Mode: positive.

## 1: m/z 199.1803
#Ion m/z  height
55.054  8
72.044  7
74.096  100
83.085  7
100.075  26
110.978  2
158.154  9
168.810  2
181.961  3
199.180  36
Ion C11H23N2O+, likely [M+H]+ of C11H22N2O; structure open. Class: Organic carbonic acids and derivatives. It comes off at 8.8 min.
Chance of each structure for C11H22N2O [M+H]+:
- 3-cyclohexyl-1,1-diethylurea, CCN(CC)C(=O)NC1CCCCC1: 0.20
- none of these: 0.80
Fragment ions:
- 55.054 C4H7+ loss of C7H16N2O
- 72.044 C3H6NO+ loss of C8H17N
- 74.096 C4H12N+ loss of C7H11NO
- 83.085 C6H11+ loss of C5H12N2O
- 100.075 C5H10NO+ loss of C6H13N
- 158.154 C9H20NO+ loss of C2H3N
- 199.180 precursor

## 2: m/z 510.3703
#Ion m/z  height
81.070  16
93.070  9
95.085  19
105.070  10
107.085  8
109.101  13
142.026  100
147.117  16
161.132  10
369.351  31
[M+H]+ of C29H52NO4P; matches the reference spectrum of CC(C)CCCC(C)C1CCC2C3CC=C4CC(OP(=O)(O)OCCN)CCC4(C)C3CCC12C. It comes off at 8.9 min.
Fragment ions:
- 81.070 C6H9+
- 93.070 C7H9+
- 95.085 C7H11+
- 105.070 C8H9+
- 107.085 C8H11+
- 109.101 C8H13+
- 142.026 C2H9NO4P+
- 147.117 C11H15+
- 161.132 C12H17+
- 369.351 C27H45+ (piece *C1CCC2(C)C(=CCC3C2CCC2(C)C(C(C)CCCC(C)C)CCC32)C1)

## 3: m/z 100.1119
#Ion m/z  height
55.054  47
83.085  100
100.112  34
The ion is C6H14N+. It comes off at 8.9 min.
Fragment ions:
- 55.054 C4H7+ loss of C2H7N
- 83.085 C6H11+ loss of NH3
- 100.112 precursor

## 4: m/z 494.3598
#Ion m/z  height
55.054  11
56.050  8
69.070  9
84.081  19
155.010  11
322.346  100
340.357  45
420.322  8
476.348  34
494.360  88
Level 3: C25H52NO6P | [M+H]+ | LPE O-20:1 or isomer. It comes off at 8.9 min.
Fragment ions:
- 84.081 C5H10N+
- 155.010 C3H8O5P+
- 322.346 C22H44N+ loss of C3H9O6P
- 476.348 C25H51NO5P+ loss of H2O
- 494.360 precursor

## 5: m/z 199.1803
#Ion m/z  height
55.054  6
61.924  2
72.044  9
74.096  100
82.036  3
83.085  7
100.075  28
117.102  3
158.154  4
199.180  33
Ion C11H23N2O+, likely [M+H]+ of C11H22N2O; structure open. Class: Organic carbonic acids and derivatives. It comes off at 8.9 min.
Chance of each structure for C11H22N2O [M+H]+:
- 3-cyclohexyl-1,1-diethylurea, CCN(CC)C(=O)NC1CCCCC1: 0.20
- none of these: 0.80
Fragment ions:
- 55.054 C4H7+ loss of C7H16N2O
- 72.044 C3H6NO+ loss of C8H17N
- 74.096 C4H12N+ loss of C7H11NO
- 83.085 C6H11+ loss of C5H12N2O
- 100.075 C5H10NO+ loss of C6H13N
- 158.154 C9H20NO+ loss of C2H3N
- 199.180 precursor

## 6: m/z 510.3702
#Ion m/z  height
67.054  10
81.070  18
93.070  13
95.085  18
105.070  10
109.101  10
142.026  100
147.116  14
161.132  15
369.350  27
[M+H]+ of C29H52NO4P; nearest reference CC(C)CCCC(C)C1CCC2C3CC=C4CC(OP(=O)(O)OCCN)CCC4(C)C3CCC12C, or a close isomer. It comes off at 8.9 min.
Fragment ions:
- 67.054 C5H7+
- 81.070 C6H9+
- 93.070 C7H9+
- 95.085 C7H11+
- 105.070 C8H9+
- 109.101 C8H13+
- 142.026 C2H9NO4P+
- 147.116 C11H15+
- 161.132 C12H17+
- 369.350 C27H45+ loss of C2H8NO4P

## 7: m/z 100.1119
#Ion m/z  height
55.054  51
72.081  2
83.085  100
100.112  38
The ion is C6H14N+. It comes off at 9.0 min.
Fragment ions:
- 55.054 C4H7+ loss of C2H7N
- 83.085 C6H11+ loss of NH3
- 100.112 precursor

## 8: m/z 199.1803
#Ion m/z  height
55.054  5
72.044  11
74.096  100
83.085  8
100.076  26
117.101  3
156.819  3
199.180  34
Ion C11H23N2O+, likely [M+H]+ of C11H22N2O; structure open. Class: Organic carbonic acids and derivatives. It comes off at 9.0 min.
Chance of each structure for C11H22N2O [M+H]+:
- 3-cyclohexyl-1,1-diethylurea, CCN(CC)C(=O)NC1CCCCC1: 0.20
- none of these: 0.80
Fragment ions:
- 55.054 C4H7+ loss of C7H16N2O
- 72.044 C3H6NO+ loss of C8H17N
- 74.096 C4H12N+ loss of C7H11NO
- 83.085 C6H11+ loss of C5H12N2O
- 100.076 C5H10NO+ loss of C6H13N
- 199.180 precursor

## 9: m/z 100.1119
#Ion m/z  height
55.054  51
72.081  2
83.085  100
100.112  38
The ion is C6H14N+. Class: Organonitrogen compounds. It comes off at 9.0 min.
Fragment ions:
- 55.054 C4H7+ loss of C2H7N
- 83.085 C6H11+ loss of NH3
- 100.112 precursor

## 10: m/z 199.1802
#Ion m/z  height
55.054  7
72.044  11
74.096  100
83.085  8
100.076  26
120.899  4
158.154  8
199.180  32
Ion C11H23N2O+, likely [M+H]+ of C11H22N2O; structure open. Class: Organic carbonic acids and derivatives. It comes off at 9.0 min.
Chance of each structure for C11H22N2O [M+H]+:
- 3-cyclohexyl-1,1-diethylurea, CCN(CC)C(=O)NC1CCCCC1: 0.20
- none of these: 0.80
Fragment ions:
- 55.054 C4H7+ loss of C7H16N2O
- 72.044 C3H6NO+ loss of C8H17N
- 74.096 C4H12N+ loss of C7H11NO
- 83.085 C6H11+ loss of C5H12N2O
- 100.076 C5H10NO+ loss of C6H13N
- 158.154 C9H20NO+ loss of C2H3N
- 199.180 precursor

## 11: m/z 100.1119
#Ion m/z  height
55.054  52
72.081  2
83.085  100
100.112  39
The ion is C6H14N+. Class: Organonitrogen compounds. It comes off at 9.1 min.
Fragment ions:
- 55.054 C4H7+ loss of C2H7N
- 83.085 C6H11+ loss of NH3
- 100.112 precursor

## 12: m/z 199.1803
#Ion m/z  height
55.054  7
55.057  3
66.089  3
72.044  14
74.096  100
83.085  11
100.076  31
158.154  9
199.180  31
Ion C11H23N2O+, likely [M+H]+ of C11H22N2O; structure open. Class: Organic carbonic acids and derivatives. It comes off at 9.1 min.
Chance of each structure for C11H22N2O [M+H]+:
- 3-cyclohexyl-1,1-diethylurea, CCN(CC)C(=O)NC1CCCCC1: 0.20
- none of these: 0.80
Fragment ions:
- 55.054 C4H7+ loss of C7H16N2O
- 72.044 C3H6NO+ loss of C8H17N
- 74.096 C4H12N+ loss of C7H11NO
- 83.085 C6H11+ loss of C5H12N2O
- 100.076 C5H10NO+ loss of C6H13N
- 158.154 C9H20NO+ loss of C2H3N
- 199.180 precursor

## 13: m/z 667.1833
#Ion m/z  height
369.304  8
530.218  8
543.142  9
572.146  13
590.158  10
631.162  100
No annotation. It comes off at 9.1 min.

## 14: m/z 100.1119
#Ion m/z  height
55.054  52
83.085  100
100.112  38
The ion is C6H14N+. It comes off at 9.2 min.
Fragment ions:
- 55.054 C4H7+ loss of C2H7N
- 83.085 C6H11+ loss of NH3
- 100.112 precursor

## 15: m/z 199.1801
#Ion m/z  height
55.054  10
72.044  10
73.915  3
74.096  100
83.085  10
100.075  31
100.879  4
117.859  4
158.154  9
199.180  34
Ion C11H23N2O+, likely [M+H]+ of C11H22N2O; structure open. It comes off at 9.2 min.
Chance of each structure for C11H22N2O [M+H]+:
- 3-cyclohexyl-1,1-diethylurea, CCN(CC)C(=O)NC1CCCCC1: 0.20
- none of these: 0.80
Fragment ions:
- 55.054 C4H7+ loss of C7H16N2O
- 72.044 C3H6NO+ loss of C8H17N
- 74.096 C4H12N+ loss of C7H11NO
- 83.085 C6H11+ loss of C5H12N2O
- 100.075 C5H10NO+ loss of C6H13N
- 158.154 C9H20NO+ loss of C2H3N
- 199.180 precursor

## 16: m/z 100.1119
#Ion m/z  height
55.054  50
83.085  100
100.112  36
The ion is C6H14N+. Class: Organonitrogen compounds. It comes off at 9.2 min.
Fragment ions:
- 55.054 C4H7+ loss of C2H7N
- 83.085 C6H11+ loss of NH3
- 100.112 precursor

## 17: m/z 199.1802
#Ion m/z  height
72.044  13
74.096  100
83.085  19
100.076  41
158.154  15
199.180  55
Ion C11H23N2O+, likely [M+H]+ of C11H22N2O; structure open. Class: Organic carbonic acids and derivatives. It comes off at 9.2 min.
Chance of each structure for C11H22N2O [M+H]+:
- 3-cyclohexyl-1,1-diethylurea, CCN(CC)C(=O)NC1CCCCC1: 0.20
- none of these: 0.80
Fragment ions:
- 72.044 C3H6NO+ loss of C8H17N
- 74.096 C4H12N+ loss of C7H11NO
- 83.085 C6H11+ loss of C5H12N2O
- 100.076 C5H10NO+ loss of C6H13N
- 158.154 C9H20NO+ loss of C2H3N
- 199.180 precursor

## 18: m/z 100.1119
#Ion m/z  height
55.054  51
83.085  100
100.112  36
The ion is C6H14N+. Class: Organonitrogen compounds. It comes off at 9.3 min.
Fragment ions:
- 55.054 C4H7+ loss of C2H7N
- 83.085 C6H11+ loss of NH3
- 100.112 precursor

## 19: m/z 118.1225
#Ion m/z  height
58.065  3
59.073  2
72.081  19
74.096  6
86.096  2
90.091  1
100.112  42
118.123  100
Best structure, with high confidence: N,N-Diethylethanolamine, CCN(CC)CCO (C6H15NO, [M+H]+). Class: Organonitrogen compounds. It comes off at 9.3 min.
Chance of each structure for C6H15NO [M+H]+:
- N,N-Diethylethanolamine, CCN(CC)CCO: 0.97
- none of these: 0.03
Fragment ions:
- 58.065 C3H8N+ loss of C3H8O
- 72.081 C4H10N+ loss of C2H6O
- 74.096 C4H12N+ loss of C2H4O
- 86.096 C5H12N+ loss of CH4O
- 100.112 C6H14N+ loss of H2O
- 118.123 precursor

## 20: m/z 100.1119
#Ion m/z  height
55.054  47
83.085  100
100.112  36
The ion is C6H14N+. Class: Organonitrogen compounds. It comes off at 9.3 min.
Fragment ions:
- 55.054 C4H7+ loss of C2H7N
- 83.085 C6H11+ loss of NH3
- 100.112 precursor

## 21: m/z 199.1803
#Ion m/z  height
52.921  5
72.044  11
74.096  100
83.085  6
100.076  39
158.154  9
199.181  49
Ion C11H23N2O+, likely [M+H]+ of C11H22N2O; structure open. It comes off at 9.4 min.
Chance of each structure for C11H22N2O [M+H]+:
- 3-cyclohexyl-1,1-diethylurea, CCN(CC)C(=O)NC1CCCCC1: 0.20
- none of these: 0.80
Fragment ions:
- 72.044 C3H6NO+ loss of C8H17N
- 74.096 C4H12N+ loss of C7H11NO
- 83.085 C6H11+ loss of C5H12N2O
- 100.076 C5H10NO+ loss of C6H13N
- 158.154 C9H20NO+ loss of C2H3N
- 199.181 precursor

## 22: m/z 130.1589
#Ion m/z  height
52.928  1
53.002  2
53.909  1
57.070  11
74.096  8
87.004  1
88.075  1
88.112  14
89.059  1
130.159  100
The ion is C8H20N+. It comes off at 9.4 min.
Fragment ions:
- 57.070 C4H9+ loss of C4H11N
- 74.096 C4H12N+ loss of C4H8
- 88.112 C5H14N+ loss of C3H6
- 130.159 precursor

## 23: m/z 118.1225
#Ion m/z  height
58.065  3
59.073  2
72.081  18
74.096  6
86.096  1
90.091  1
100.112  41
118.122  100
Best structure, with high confidence: N,N-Diethylethanolamine, CCN(CC)CCO (C6H15NO, [M+H]+). It comes off at 9.4 min.
Chance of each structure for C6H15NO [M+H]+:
- N,N-Diethylethanolamine, CCN(CC)CCO: 0.96
- none of these: 0.04
Fragment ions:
- 58.065 C3H8N+ loss of C3H8O
- 72.081 C4H10N+ loss of C2H6O
- 74.096 C4H12N+ loss of C2H4O
- 100.112 C6H14N+ loss of H2O
- 118.122 precursor

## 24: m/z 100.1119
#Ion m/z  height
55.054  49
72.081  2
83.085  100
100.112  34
The ion is C6H14N+. Class: Organonitrogen compounds. It comes off at 9.4 min.
Fragment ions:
- 55.054 C4H7+ loss of C2H7N
- 83.085 C6H11+ loss of NH3
- 100.112 precursor

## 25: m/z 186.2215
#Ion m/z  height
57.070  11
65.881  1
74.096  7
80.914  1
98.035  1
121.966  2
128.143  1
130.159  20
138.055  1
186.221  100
The ion is C12H28N+. Class: Organonitrogen compounds. It comes off at 9.4 min.
Fragment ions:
- 57.070 C4H9+ loss of C8H19N
- 74.096 C4H12N+ loss of C8H16
- 128.143 C8H18N+ loss of C4H10
- 130.159 C8H20N+ loss of C4H8
- 186.221 precursor

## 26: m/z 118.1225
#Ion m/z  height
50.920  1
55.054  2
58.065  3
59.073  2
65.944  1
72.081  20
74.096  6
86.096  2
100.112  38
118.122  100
Best structure, with high confidence: N,N-Diethylethanolamine, CCN(CC)CCO (C6H15NO, [M+H]+). Class: Organonitrogen compounds. It comes off at 9.4 min.
Chance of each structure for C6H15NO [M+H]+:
- N,N-Diethylethanolamine, CCN(CC)CCO: 0.96
- none of these: 0.04
Fragment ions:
- 55.054 C4H7+ loss of C2H9NO
- 58.065 C3H8N+ loss of C3H8O
- 72.081 C4H10N+ loss of C2H6O
- 74.096 C4H12N+ loss of C2H4O
- 86.096 C5H12N+ loss of CH4O
- 100.112 C6H14N+ loss of H2O
- 118.122 precursor

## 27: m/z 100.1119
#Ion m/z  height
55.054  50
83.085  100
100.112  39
The ion is C6H14N+. It comes off at 9.4 min.
Fragment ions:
- 55.054 C4H7+ loss of C2H7N
- 83.085 C6H11+ loss of NH3
- 100.112 precursor

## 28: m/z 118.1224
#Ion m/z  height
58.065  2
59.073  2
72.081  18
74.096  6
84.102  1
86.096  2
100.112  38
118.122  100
Best structure, with high confidence: N,N-Diethylethanolamine, CCN(CC)CCO (C6H15NO, [M+H]+). It comes off at 9.5 min.
Chance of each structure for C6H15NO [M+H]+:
- N,N-Diethylethanolamine, CCN(CC)CCO: 0.97
- none of these: 0.03
Fragment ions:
- 58.065 C3H8N+ loss of C3H8O
- 72.081 C4H10N+ loss of C2H6O
- 74.096 C4H12N+ loss of C2H4O
- 86.096 C5H12N+ loss of CH4O
- 100.112 C6H14N+ loss of H2O
- 118.122 precursor

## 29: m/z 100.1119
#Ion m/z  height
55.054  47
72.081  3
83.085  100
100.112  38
The ion is C6H14N+. It comes off at 9.5 min.
Fragment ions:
- 55.054 C4H7+ loss of C2H7N
- 83.085 C6H11+ loss of NH3
- 100.112 precursor

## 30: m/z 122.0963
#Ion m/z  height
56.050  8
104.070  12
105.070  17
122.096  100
Ion C8H12N+, likely [M+H]+ of C8H11N; structure open. It comes off at 9.5 min.
Chance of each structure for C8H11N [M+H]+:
- tricyclo[3.2.1.02,4]oct-6-en-3-amine, NC1C2C3C=CC(C3)C12: 0.24
- Phenethylamine, NCCc1ccccc1: 0.08
- 2,5-Xylidine, Cc1ccc(C)c(N)c1: 0.06
- none of these: 0.62
Fragment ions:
- 56.050 C3H6N+ loss of C5H6
- 105.070 C8H9+ loss of NH3
- 122.096 precursor

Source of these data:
Organism or sample type: Mus musculus
Acquired on: Q Exactive
Study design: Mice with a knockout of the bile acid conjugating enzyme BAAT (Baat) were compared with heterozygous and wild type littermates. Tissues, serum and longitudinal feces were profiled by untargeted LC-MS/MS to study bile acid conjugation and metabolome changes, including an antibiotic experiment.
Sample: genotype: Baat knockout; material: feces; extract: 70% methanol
Data set: BAAT knockout mouse metabolome
Keywords: Mouse, bile acid, BAAT
